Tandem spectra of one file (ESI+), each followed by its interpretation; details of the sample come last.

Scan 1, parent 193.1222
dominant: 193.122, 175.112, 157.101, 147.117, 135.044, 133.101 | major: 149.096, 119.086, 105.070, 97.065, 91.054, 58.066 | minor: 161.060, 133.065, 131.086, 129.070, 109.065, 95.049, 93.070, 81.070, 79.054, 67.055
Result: Composition C12H17O2+; not identified further. Estimated probability 1.00. Eluted at 202 s.
Annotated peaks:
  67.055 C5H7+
  79.054 C6H7+
  81.070 C6H9+
  91.054 C7H7+
  93.070 C7H9+
  95.049 C6H7O+ (loss of C6H10O)
  97.065 C6H9O+ (loss of C6H8O)
  105.070 C8H9+ (loss of C4H8O2)
  109.065 C7H9O+ (loss of C5H8O)
  119.086 C9H11+ (loss of C3H6O2)
  129.070 C10H9+ (loss of C2H8O2)
  131.086 C10H11+ (loss of C2H6O2)
  133.065 C9H9O+ (loss of C3H8O)
  133.101 C10H13+ (loss of C2H4O2)
  135.044 C8H7O2+ (loss of C4H10)
  147.117 C11H15+ (loss of CH2O2)
  149.096 C10H13O+ (loss of C2H4O)
  157.101 C12H13+ (loss of 2 H2O)
  175.112 C12H15O+ (loss of H2O)
  193.122 C12H17O2+ (precursor)

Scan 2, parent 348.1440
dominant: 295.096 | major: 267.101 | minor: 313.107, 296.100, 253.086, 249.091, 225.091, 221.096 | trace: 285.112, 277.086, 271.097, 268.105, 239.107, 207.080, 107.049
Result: Composition C18H22NO6+; not identified further. Estimated probability 0.99. Eluted at 204 s.
Annotated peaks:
  221.096 C16H13O+
  225.091 C15H13O2+
  249.091 C17H13O2+ (loss of CH9NO4)
  253.086 C16H13O3+ (loss of C2H9NO3)
  267.101 C17H15O3+ (loss of CH7NO3)
  277.086 C18H13O3+ (loss of H9NO3)
  295.096 C18H15O4+ (loss of 2 H2O + NH3)
  313.107 C18H17O5+ (loss of H2O + NH3)

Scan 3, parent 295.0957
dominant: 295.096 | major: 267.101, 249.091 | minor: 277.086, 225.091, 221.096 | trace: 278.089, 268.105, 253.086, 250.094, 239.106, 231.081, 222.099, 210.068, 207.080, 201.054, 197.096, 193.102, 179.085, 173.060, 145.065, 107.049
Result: Composition C18H15O4+; not identified further. Estimated probability 1.00. Eluted at 204 s.
Annotated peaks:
  107.049 C7H7O+
  207.080 C15H11O+ (loss of C3H4O3)
  221.096 C16H13O+ (loss of C2H2O3)
  225.091 C15H13O2+ (loss of C3H2O2)
  249.091 C17H13O2+ (loss of CH2O2)
  253.086 C16H13O3+ (loss of C2H2O)
  267.101 C17H15O3+ (loss of CO)
  277.086 C18H13O3+ (loss of H2O)
  295.096 C18H15O4+ (precursor)

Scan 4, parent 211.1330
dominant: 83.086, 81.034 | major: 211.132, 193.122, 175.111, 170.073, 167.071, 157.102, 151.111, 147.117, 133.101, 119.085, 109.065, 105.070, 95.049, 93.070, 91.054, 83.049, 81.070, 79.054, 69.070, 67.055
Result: Composition C12H19O3+; not identified further. Estimated probability 1.00. Eluted at 205 s.
Annotated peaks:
  67.055 C5H7+
  69.070 C5H9+
  79.054 C6H7+
  81.034 C5H5O+
  81.070 C6H9+
  83.049 C5H7O+
  83.086 C6H11+
  91.054 C7H7+
  93.070 C7H9+
  95.049 C6H7O+
  105.070 C8H9+
  109.065 C7H9O+
  119.085 C9H11+ (loss of C3H8O3)
  133.101 C10H13+ (loss of C2H6O3)
  147.117 C11H15+ (loss of CH2O2 + H2O)
  151.111 C10H15O+ (loss of C2H4O2)
  157.102 C12H13+ (loss of 3 H2O)
  167.071 C9H11O3+ (loss of C3H8)
  175.111 C12H15O+ (loss of 2 H2O)
  193.122 C12H17O2+ (loss of H2O)
  211.132 C12H19O3+ (precursor)

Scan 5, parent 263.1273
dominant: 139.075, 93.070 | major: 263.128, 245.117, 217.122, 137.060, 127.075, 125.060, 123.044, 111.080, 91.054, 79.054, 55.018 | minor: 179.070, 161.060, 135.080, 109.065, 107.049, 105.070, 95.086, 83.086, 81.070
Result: Level 4: C15H19O4+. Eluted at 206 s.
Annotated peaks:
  55.018 C3H3O+
  79.054 C6H7+
  81.070 C6H9+
  83.086 C6H11+
  91.054 C7H7+
  93.070 C7H9+
  95.086 C7H11+
  105.070 C8H9+
  107.049 C7H7O+
  109.065 C7H9O+
  111.080 C7H11O+
  123.044 C7H7O2+
  125.060 C7H9O2+
  127.075 C7H11O2+
  135.080 C9H11O+
  137.060 C8H9O2+
  139.075 C8H11O2+
  161.060 C10H9O2+
  179.070 C10H11O3+ (loss of C5H8O)
  217.122 C14H17O2+ (loss of CH2O2)
  245.117 C15H17O3+ (loss of H2O)
  263.128 C15H19O4+ (precursor)

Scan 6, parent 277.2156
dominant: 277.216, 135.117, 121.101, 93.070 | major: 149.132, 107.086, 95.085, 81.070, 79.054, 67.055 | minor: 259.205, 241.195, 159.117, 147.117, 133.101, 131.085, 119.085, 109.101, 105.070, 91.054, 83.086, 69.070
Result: Composition C18H29O2+; not identified further. Estimated probability 1.00. Eluted at 208 s.
Annotated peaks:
  67.055 C5H7+
  69.070 C5H9+
  79.054 C6H7+
  81.070 C6H9+
  83.086 C6H11+
  91.054 C7H7+
  93.070 C7H9+
  95.085 C7H11+
  105.070 C8H9+
  107.086 C8H11+
  109.101 C8H13+
  119.085 C9H11+
  121.101 C9H13+
  131.085 C10H11+
  133.101 C10H13+
  135.117 C10H15+
  147.117 C11H15+
  149.132 C11H17+
  159.117 C12H15+
  241.195 C18H25+ (loss of 2 H2O)
  259.205 C18H27O+ (loss of H2O)
  277.216 C18H29O2+ (precursor)

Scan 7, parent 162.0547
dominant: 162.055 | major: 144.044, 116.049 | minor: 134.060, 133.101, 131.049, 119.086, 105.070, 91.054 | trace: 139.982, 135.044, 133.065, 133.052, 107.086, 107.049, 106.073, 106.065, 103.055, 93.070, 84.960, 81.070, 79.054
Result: Composition C9H8NO2+; not identified further. Possibly formed in the source. Estimated probability 1.00. Eluted at 209 s.
Annotated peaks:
  79.054 C6H7+ (loss of C3HNO2)
  91.054 C7H7+ (loss of C2HNO2)
  103.055 C8H7+ (loss of CHNO2)
  106.065 C7H8N+ (loss of C2O2)
  107.049 C7H7O+ (loss of C2HNO)
  116.049 C8H6N+ (loss of CH2O2)
  134.060 C8H8NO+ (loss of CO)
  135.044 C8H7O2+ (loss of HCN)
  144.044 C9H6NO+ (loss of H2O)
  162.055 C9H8NO2+ (precursor)

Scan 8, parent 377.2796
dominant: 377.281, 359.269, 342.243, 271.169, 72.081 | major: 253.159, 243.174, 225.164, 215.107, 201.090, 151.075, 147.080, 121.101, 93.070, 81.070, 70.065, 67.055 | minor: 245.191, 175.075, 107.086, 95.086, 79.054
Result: Composition C22H37N2O3+; not identified further. Estimated probability 0.99. Eluted at 209 s.
Annotated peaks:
  67.055 C5H7+
  70.065 C4H8N+
  72.081 C4H10N+
  79.054 C6H7+
  81.070 C6H9+
  93.070 C7H9+
  95.086 C7H11+
  107.086 C8H11+
  121.101 C9H13+
  147.080 C10H11O+
  151.075 C9H11O2+
  175.075 C11H11O2+
  201.090 C13H13O2+
  243.174 C17H23O+
  245.191 C17H25O+
  342.243 C22H32NO2+ (loss of H2O + NH3)
  359.269 C22H35N2O2+ (loss of H2O)
  377.281 C22H37N2O3+ (precursor)

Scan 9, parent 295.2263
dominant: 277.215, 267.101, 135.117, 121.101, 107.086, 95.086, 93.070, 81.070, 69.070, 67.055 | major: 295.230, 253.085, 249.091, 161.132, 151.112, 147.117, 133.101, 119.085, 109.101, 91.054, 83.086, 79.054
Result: Composition C18H31O3+; not identified further. Estimated probability 1.00. Eluted at 209 s.
Annotated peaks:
  67.055 C5H7+
  69.070 C5H9+
  79.054 C6H7+
  81.070 C6H9+
  83.086 C6H11+
  91.054 C7H7+
  93.070 C7H9+
  95.086 C7H11+
  107.086 C8H11+
  109.101 C8H13+
  119.085 C9H11+
  121.101 C9H13+
  133.101 C10H13+
  135.117 C10H15+
  147.117 C11H15+
  151.112 C10H15O+
  161.132 C12H17+
  277.215 C18H29O2+ (loss of H2O)
  295.230 C18H31O3+ (precursor)

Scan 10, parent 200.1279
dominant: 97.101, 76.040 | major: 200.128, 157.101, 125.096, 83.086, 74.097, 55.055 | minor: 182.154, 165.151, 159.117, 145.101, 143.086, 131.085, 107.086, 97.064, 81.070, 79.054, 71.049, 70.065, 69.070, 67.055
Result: Composition C10H18NO3+; not identified further. Likely class: Carboxylic acids and derivatives. Estimated probability 1.00. Eluted at 210 s.
Annotated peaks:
  55.055 C4H7+
  67.055 C5H7+
  69.070 C5H9+
  70.065 C4H8N+
  71.049 C4H7O+
  74.097 C4H12N+
  76.040 C2H6NO2+
  79.054 C6H7+
  81.070 C6H9+
  83.086 C6H11+
  97.064 C6H9O+
  97.101 C7H13+
  107.086 C8H11+ (loss of C2H7NO3)
  125.096 C8H13O+ (loss of C2H5NO2)
  200.128 C10H18NO3+ (precursor)

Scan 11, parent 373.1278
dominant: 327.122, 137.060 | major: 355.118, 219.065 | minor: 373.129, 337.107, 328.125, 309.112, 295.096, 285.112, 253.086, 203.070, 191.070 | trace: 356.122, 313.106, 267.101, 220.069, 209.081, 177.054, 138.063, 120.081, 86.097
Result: Composition C20H21O7+; not identified further. Estimated probability 1.00. Eluted at 210 s.
Annotated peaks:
  137.060 C8H9O2+
  191.070 C11H11O3+
  203.070 C12H11O3+
  209.081 C11H13O4+
  219.065 C12H11O4+
  253.086 C16H13O3+
  285.112 C17H17O4+ (loss of C3H4O3)
  295.096 C18H15O4+ (loss of C2H6O3)
  309.112 C19H17O4+ (loss of CH2O2 + H2O)
  327.122 C19H19O5+ (loss of CH2O2)
  337.107 C20H17O5+ (loss of 2 H2O)
  355.118 C20H19O6+ (loss of H2O)
  373.129 C20H21O7+ (precursor)

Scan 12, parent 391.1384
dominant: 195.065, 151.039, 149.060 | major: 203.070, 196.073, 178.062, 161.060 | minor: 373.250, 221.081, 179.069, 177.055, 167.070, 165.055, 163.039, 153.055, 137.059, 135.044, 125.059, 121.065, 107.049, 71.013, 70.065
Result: Best formula C20H22O8 as [M+H]+; not identified further. Eluted at 210 s.
Annotated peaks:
  71.013 C3H3O2+
  107.049 C7H7O+
  121.065 C8H9O+
  125.059 C7H9O2+
  135.044 C8H7O2+
  137.059 C8H9O2+
  149.060 C9H9O2+
  151.039 C8H7O3+
  153.055 C8H9O3+
  161.060 C10H9O2+
  163.039 C9H7O3+
  165.055 C9H9O3+
  167.070 C9H11O3+
  177.055 C10H9O3+
  178.062 C10H10O3+•
  195.065 C10H11O4+
  196.073 C10H12O4+•
  203.070 C12H11O3+
  221.081 C12H13O4+

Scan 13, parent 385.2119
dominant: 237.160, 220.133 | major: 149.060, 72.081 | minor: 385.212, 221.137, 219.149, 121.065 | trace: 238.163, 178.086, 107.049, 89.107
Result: Composition C22H29N2O4+; not identified further. Estimated probability 0.98. Eluted at 211 s.
Annotated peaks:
  72.081 C4H10N+
  121.065 C8H9O+
  149.060 C9H9O2+
  219.149 C13H19N2O+
  220.133 C13H18NO2+
  237.160 C13H21N2O2+
  385.212 C22H29N2O4+ (precursor)

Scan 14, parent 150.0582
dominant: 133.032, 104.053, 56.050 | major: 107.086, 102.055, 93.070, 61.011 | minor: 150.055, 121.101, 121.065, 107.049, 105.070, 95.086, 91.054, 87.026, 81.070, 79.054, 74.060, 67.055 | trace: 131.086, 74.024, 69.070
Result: [M+H]+ of C5H11NO2S. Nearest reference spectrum Methionine, CSCCC(N)C(=O)O; the fit is partial, so an isomer is as likely. (Carboxylic acids and derivatives). Eluted at 211 s.
Annotated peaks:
  56.050 C3H6N+ (loss of C2H6O2S)
  61.011 C2H5S+ (loss of C3H7NO2)
  74.024 C2H4NO2+ (loss of C3H8S)
  74.060 C3H8NO+ (loss of C2H4OS)
  87.026 C4H7S+ (loss of CH5NO2)
  102.055 C4H8NO2+ (loss of CH4S)
  104.053 C4H10NS+ (loss of CH2O2)
  133.032 C5H9O2S+ (loss of NH3)

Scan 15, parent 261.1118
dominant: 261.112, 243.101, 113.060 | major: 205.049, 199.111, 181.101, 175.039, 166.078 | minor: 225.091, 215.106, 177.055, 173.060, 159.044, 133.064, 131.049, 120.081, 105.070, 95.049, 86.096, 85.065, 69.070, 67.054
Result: Formula only (level 4): ion C15H17O4+; adduct uncertain. Eluted at 211 s.
Annotated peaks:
  67.054 C5H7+
  69.070 C5H9+
  85.065 C5H9O+
  95.049 C6H7O+
  105.070 C8H9+
  113.060 C6H9O2+
  131.049 C9H7O+
  133.064 C9H9O+
  159.044 C10H7O2+
  166.078 C13H10+•
  173.060 C11H9O2+ (loss of C4H8O2)
  175.039 C10H7O3+ (loss of C5H10O)
  177.055 C10H9O3+ (loss of C5H8O)
  181.101 C14H13+ (loss of CH4O4)
  199.111 C14H15O+ (loss of CH2O3)
  205.049 C11H9O4+ (loss of C4H8)
  215.106 C14H15O2+ (loss of CH2O2)
  225.091 C15H13O2+ (loss of 2 H2O)
  243.101 C15H15O3+ (loss of H2O)
  261.112 C15H17O4+ (precursor)

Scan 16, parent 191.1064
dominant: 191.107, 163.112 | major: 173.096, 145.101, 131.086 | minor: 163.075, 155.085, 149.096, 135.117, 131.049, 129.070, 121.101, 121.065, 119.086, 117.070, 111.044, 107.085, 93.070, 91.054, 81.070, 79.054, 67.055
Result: Composition C12H15O2+; not identified further. Estimated probability 1.00. Eluted at 211 s.
Annotated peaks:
  67.055 C5H7+
  79.054 C6H7+
  81.070 C6H9+
  91.054 C7H7+
  93.070 C7H9+ (loss of C5H6O2)
  107.085 C8H11+ (loss of C4H4O2)
  111.044 C6H7O2+ (loss of C6H8)
  117.070 C9H9+ (loss of C3H6O2)
  119.086 C9H11+ (loss of C3H4O2)
  121.065 C8H9O+ (loss of C4H6O)
  121.101 C9H13+ (loss of C3H2O2)
  129.070 C10H9+ (loss of C2H6O2)
  131.049 C9H7O+ (loss of C3H8O)
  131.086 C10H11+ (loss of C2H4O2)
  135.117 C10H15+ (loss of C2O2)
  145.101 C11H13+ (loss of CH2O2)
  149.096 C10H13O+ (loss of C2H2O)
  155.085 C12H11+ (loss of 2 H2O)
  163.075 C10H11O2+ (loss of C2H4)
  163.112 C11H15O+ (loss of CO)
  173.096 C12H13O+ (loss of H2O)
  191.107 C12H15O2+ (precursor)

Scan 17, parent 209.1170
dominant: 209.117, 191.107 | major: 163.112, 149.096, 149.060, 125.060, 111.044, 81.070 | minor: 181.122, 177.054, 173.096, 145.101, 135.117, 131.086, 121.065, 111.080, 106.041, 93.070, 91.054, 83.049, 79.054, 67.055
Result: Composition C12H17O3+; not identified further. Estimated probability 1.00. Eluted at 211 s.
Annotated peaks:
  67.055 C5H7+
  79.054 C6H7+
  81.070 C6H9+
  83.049 C5H7O+
  91.054 C7H7+
  93.070 C7H9+
  106.041 C7H6O+•
  111.044 C6H7O2+ (loss of C6H10O)
  111.080 C7H11O+ (loss of C5H6O2)
  121.065 C8H9O+ (loss of C4H8O2)
  125.060 C7H9O2+ (loss of C5H8O)
  131.086 C10H11+ (loss of C2H6O3)
  135.117 C10H15+ (loss of C2H2O3)
  145.101 C11H13+ (loss of CH2O2 + H2O)
  149.060 C9H9O2+ (loss of C3H8O)
  149.096 C10H13O+ (loss of C2H4O2)
  163.112 C11H15O+ (loss of CH2O2)
  173.096 C12H13O+ (loss of 2 H2O)
  181.122 C11H17O2+ (loss of CO)
  191.107 C12H15O2+ (loss of H2O)
  209.117 C12H17O3+ (precursor)

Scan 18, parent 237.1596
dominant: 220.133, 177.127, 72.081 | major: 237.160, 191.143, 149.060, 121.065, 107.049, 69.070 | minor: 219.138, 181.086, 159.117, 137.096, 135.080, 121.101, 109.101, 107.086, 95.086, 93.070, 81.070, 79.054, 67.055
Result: Ion formula probably C13H21N2O2+. Estimated probability 0.82. Eluted at 212 s.
Annotated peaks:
  67.055 C5H7+
  69.070 C5H9+
  72.081 C4H10N+
  79.054 C6H7+
  81.070 C6H9+
  93.070 C7H9+
  95.086 C7H11+
  107.049 C7H7O+
  107.086 C8H11+
  109.101 C8H13+
  121.065 C8H9O+
  121.101 C9H13+
  135.080 C9H11O+
  137.096 C9H13O+
  149.060 C9H9O2+ (loss of C4H12N2)
  159.117 C12H15+ (loss of CH6N2O2)
  177.127 C12H17O+ (loss of CH4N2O)
  220.133 C13H18NO2+ (loss of NH3)
  237.160 C13H21N2O2+ (precursor)

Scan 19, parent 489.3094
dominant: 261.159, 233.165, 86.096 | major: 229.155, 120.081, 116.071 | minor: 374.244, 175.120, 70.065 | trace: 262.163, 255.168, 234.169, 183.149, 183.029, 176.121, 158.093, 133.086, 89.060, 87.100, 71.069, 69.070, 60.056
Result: C26H41N4O5+; most likely C26H40N4O5 as [M+H]+. No structure assigned. Likely class: Polypeptides. Estimated probability 0.99. Eluted at 212 s.
Annotated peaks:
  70.065 C4H8N+
  86.096 C5H12N+
  116.071 C5H10NO2+
  120.081 C8H10N+
  175.120 C6H15N4O2+
  229.155 C11H21N2O3+
  233.165 C14H21N2O+
  261.159 C15H21N2O2+
  374.244 C21H32N3O3+
Structure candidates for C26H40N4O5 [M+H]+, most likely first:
  0.09 CCC(C)C(N)C(=O)NC(Cc1ccccc1)C(=O)NC(C(=O)N1CCCC1C(=O)O)C(C)CC (in silico)
  0.03 CCC(C)C(N)C(=O)NC(Cc1ccccc1)C(=O)NC(CC(C)C)C(=O)N1CCCC1C(=O)O (in silico)
  0.03 CCC(C)C(NC(=O)C(Cc1ccccc1)NC(=O)C(N)CC(C)C)C(=O)N1CCCC1C(=O)O (in silico)
  0.85 not listed

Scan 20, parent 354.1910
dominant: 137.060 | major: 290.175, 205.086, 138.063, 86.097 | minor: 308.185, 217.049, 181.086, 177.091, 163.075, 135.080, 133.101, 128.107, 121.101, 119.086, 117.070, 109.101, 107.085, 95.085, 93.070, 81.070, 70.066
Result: Composition C18H28NO6+; not identified further. Likely class: Carboxylic acids and derivatives. Estimated probability 0.99. Eluted at 212 s.
Annotated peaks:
  70.066 C4H8N+
  81.070 C6H9+
  86.097 C5H12N+
  93.070 C7H9+
  95.085 C7H11+
  107.085 C8H11+
  109.101 C8H13+
  117.070 C9H9+
  119.086 C9H11+
  121.101 C9H13+
  128.107 C7H14NO+
  133.101 C10H13+
  135.080 C9H11O+
  137.060 C8H9O2+
  163.075 C10H11O2+
  177.091 C11H13O2+
  181.086 C10H13O3+
  205.086 C12H13O3+
  290.175 C17H24NO3+ (loss of CH2O2 + H2O)
  308.185 C17H26NO4+ (loss of CH2O2)

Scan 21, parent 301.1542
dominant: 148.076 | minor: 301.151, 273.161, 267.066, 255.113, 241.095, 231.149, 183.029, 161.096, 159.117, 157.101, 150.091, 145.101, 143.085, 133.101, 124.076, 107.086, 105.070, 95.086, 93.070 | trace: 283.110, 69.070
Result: Ion formula probably C17H21N2O3+. Estimated probability 0.59. Eluted at 212 s.
Annotated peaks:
  93.070 C7H9+
  95.086 C7H11+
  105.070 C8H9+
  107.086 C8H11+
  124.076 C7H10NO+
  133.101 C10H13+
  143.085 C11H11+
  145.101 C11H13+
  148.076 C9H10NO+
  150.091 C9H12NO+
  157.101 C12H13+
  159.117 C12H15+
  161.096 C11H13O+
  231.149 C14H19N2O+ (loss of C3H2O2)
  255.113 C15H15N2O2+ (loss of C2H6O)

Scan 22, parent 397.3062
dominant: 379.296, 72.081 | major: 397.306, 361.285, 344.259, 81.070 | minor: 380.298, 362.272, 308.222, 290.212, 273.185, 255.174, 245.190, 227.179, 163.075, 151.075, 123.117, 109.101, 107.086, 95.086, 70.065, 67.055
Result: C22H41N2O4+; most likely C22H40N2O4 as [M+H]+. No structure assigned. Estimated probability 0.95. Eluted at 213 s.
Annotated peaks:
  67.055 C5H7+
  70.065 C4H8N+
  72.081 C4H10N+
  81.070 C6H9+
  95.086 C7H11+
  107.086 C8H11+
  109.101 C8H13+
  123.117 C9H15+
  151.075 C9H11O2+
  163.075 C10H11O2+
  308.222 C18H30NO3+ (loss of C4H11NO)
  344.259 C22H34NO2+ (loss of 2 H2O + NH3)
  361.285 C22H37N2O2+ (loss of 2 H2O)
  379.296 C22H39N2O3+ (loss of H2O)
  397.306 C22H41N2O4+ (precursor)

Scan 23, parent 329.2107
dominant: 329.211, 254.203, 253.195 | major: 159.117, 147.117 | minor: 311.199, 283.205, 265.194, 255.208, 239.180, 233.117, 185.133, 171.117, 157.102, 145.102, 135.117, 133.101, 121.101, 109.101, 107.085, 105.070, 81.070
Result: Composition C21H29O3+; not identified further. Likely class: Steroids and steroid derivatives. Estimated probability 1.00. Eluted at 213 s.
Annotated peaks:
  81.070 C6H9+
  105.070 C8H9+
  107.085 C8H11+
  109.101 C8H13+
  121.101 C9H13+
  133.101 C10H13+
  135.117 C10H15+
  145.102 C11H13+
  147.117 C11H15+
  157.102 C12H13+
  159.117 C12H15+
  171.117 C13H15+
  185.133 C14H17+
  233.117 C14H17O3+ (loss of C7H12)
  239.180 C18H23+ (loss of C3H6O3)
  253.195 C19H25+ (loss of C2H4O3)
  254.203 C19H26+•
  265.194 C20H25+ (loss of CH2O2 + H2O)
  283.205 C20H27O+ (loss of CH2O2)
  329.211 C21H29O3+ (precursor)

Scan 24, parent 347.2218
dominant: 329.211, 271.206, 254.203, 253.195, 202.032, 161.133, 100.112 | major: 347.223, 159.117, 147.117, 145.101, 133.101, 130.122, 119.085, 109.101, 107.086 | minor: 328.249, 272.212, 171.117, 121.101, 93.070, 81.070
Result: Composition C21H31O4+; not identified further. Likely class: Steroids and steroid derivatives. Estimated probability 0.99. Eluted at 214 s.
Annotated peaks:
  81.070 C6H9+
  93.070 C7H9+
  107.086 C8H11+
  109.101 C8H13+
  119.085 C9H11+
  121.101 C9H13+
  133.101 C10H13+
  145.101 C11H13+
  147.117 C11H15+
  159.117 C12H15+
  161.133 C12H17+
  171.117 C13H15+
  253.195 C19H25+ (loss of C2H6O4)
  254.203 C19H26+•
  271.206 C19H27O+ (loss of C2H4O3)
  329.211 C21H29O3+ (loss of H2O)
  347.223 C21H31O4+ (precursor)

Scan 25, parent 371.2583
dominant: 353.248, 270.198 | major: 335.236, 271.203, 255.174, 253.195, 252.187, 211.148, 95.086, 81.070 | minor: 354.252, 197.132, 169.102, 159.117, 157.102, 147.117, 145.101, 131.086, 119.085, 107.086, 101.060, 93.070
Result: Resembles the [M+H-2H2O]+ spectrum of 3a,4b,7a-trihydroxy-5b-cholanoic acid (CC(CCC(=O)O)C1CCC2C3C(O)CC4C(O)C(O)CCC4(C)C3CCC12C, m/z 373.2737); the precursor differs by -H2. That gives C24H35O3+. The link is tentative. Eluted at 214 s.
Annotated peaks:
  93.070 C7H9+
  95.086 C7H11+
  107.086 C8H11+
  119.085 C9H11+
  131.086 C10H11+
  145.101 C11H13+
  147.117 C11H15+
  157.102 C12H13+
  159.117 C12H15+
  169.102 C13H13+
  197.132 C15H17+
  211.148 C16H19+
  252.187 C19H24+•
  253.195 C19H25+
  335.236 C24H31O+ (loss of 2 H2O)
  353.248 C24H33O2+ (loss of H2O)

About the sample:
Species: Homo sapiens
Mass spectrometer: Q Exactive
Preparation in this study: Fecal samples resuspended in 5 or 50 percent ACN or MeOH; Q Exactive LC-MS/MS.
Sample: extract: 5% methanol; material: feces
Title: Fecal characterization test dataset
Accession: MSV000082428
